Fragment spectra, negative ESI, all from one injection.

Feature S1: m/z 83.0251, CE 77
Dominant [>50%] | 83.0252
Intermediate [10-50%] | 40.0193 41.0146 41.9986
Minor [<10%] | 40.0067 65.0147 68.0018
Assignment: Composition C3H3N2O-; not identified further. (p = 1.00). Observed at 19.2 min.
Annotated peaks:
40.0193 C2H2N- (loss of HNCO)
41.9986 CNO- (loss of C2H3N)
65.0147 C3HN2- (loss of H2O)
68.0018 C2N2O-•
83.0252 precursor

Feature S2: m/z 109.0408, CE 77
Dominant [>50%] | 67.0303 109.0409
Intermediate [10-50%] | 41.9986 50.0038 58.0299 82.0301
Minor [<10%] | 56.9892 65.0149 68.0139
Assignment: Ion C5H5N2O-, likely [M-H]- of C5H6N2O; structure open. (p = 0.99). Observed at 19.2 min.
Chance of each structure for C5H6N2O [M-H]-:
N-[(Z)-2-cyanoethenyl]acetamide, CC(=O)NC=CC#N 30%
N-(1-cyanoethenyl)acetamide, C=C(C#N)NC(C)=O 8%
not listed 62%
Annotated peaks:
41.9986 CNO- (loss of C4H5N)
50.0038 C3N- (loss of C2H5NO)
65.0149 C3HN2- (loss of C2H4O)
67.0303 C3H3N2- (loss of C2H2O)
68.0139 C3H2NO- (loss of C2H3N)
82.0301 C4H4NO- (loss of HCN)
109.0409 precursor

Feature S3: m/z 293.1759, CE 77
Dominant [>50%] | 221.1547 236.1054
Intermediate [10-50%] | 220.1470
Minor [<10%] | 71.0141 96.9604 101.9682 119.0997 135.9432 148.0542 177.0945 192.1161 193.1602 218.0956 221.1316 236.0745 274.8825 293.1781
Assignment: Unknown. Observed at 19.3 min.

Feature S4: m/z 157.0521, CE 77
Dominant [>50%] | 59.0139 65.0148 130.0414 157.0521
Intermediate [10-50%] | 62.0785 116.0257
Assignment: Ion C8H5N4-, likely [M-H]- of C8H6N4; structure open. (p = 0.91). Observed at 19.3 min.
Chance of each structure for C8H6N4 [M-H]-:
[3-(cyanoamino)phenyl]cyanamide, N#CNc1cccc(NC#N)c1 6%
[2-(cyanoamino)phenyl]cyanamide, N#CNc1ccccc1NC#N 6%
quinoxaline-2,3-diimine, N=C1N=c2ccccc2=NC1=N 5%
[4-(cyanoamino)phenyl]cyanamide, N#CNc1ccc(NC#N)cc1 4%
not listed 79%
Annotated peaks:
65.0148 C3HN2- (loss of C5H4N2)
130.0414 C7H4N3- (loss of HCN)
157.0521 precursor

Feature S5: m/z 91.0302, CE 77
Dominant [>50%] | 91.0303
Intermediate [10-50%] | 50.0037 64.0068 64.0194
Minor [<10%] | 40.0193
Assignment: Composition C5H3N2-; not identified further. (p = 1.00). Observed at 19.3 min.
Annotated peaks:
50.0037 C3N- (loss of C2H3N)
64.0068 C3N2-•
64.0194 C4H2N- (loss of HCN)
91.0303 precursor

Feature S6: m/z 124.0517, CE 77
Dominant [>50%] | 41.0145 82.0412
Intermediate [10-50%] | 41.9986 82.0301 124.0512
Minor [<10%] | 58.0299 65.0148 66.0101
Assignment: Ion C5H6N3O-, likely [M-H]- of C5H7N3O; structure open. (p = 0.99). Observed at 19.3 min.
Chance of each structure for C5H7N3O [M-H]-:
CC1=NC(=N)NC(=O)C1 (in silico) 6%
6-amino-2-imino-3H-pyridin-4-ol, N=C1CC(O)=CC(N)=N1 4%
not listed 90%
Annotated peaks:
41.9986 CNO- (loss of C4H6N2)
58.0299 C2H4NO- (loss of C3H2N2)
65.0148 C3HN2- (loss of C2H5NO)
82.0301 C4H4NO- (loss of CH2N2)
82.0412 C3H4N3- (loss of C2H2O)
124.0512 precursor

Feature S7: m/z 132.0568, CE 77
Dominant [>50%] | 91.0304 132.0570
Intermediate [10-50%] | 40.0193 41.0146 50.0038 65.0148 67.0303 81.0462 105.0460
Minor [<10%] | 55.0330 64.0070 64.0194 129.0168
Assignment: Composition C7H6N3-; not identified further. (p = 1.00). Observed at 19.3 min.
Annotated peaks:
40.0193 C2H2N- (loss of C5H4N2)
50.0038 C3N- (loss of C4H6N2)
64.0070 C3N2-•
64.0194 C4H2N- (loss of C3H4N2)
65.0148 C3HN2- (loss of C4H5N)
67.0303 C3H3N2- (loss of C4H3N)
91.0304 C5H3N2- (loss of C2H3N)
105.0460 C6H5N2- (loss of HCN)
132.0570 precursor

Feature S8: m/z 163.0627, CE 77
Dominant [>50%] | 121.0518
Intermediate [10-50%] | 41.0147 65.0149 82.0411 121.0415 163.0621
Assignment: Ion C7H7N4O-, likely [M-H]- of C7H8N4O; structure open. (p = 0.99). Observed at 19.3 min.
Annotated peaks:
65.0149 C3HN2- (loss of C4H6N2O)
82.0411 C3H4N3- (loss of C4H3NO)
121.0415 C6H5N2O- (loss of CH2N2)
121.0518 C5H5N4- (loss of C2H2O)
163.0621 precursor

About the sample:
Source: Escherichia coli
Instrument: Thermo Orbitrap Exploris 240
This injection: material: bacterial cell pellet; strain: clinical isolate; time: 4 h; treatment: untreated growth control
Project: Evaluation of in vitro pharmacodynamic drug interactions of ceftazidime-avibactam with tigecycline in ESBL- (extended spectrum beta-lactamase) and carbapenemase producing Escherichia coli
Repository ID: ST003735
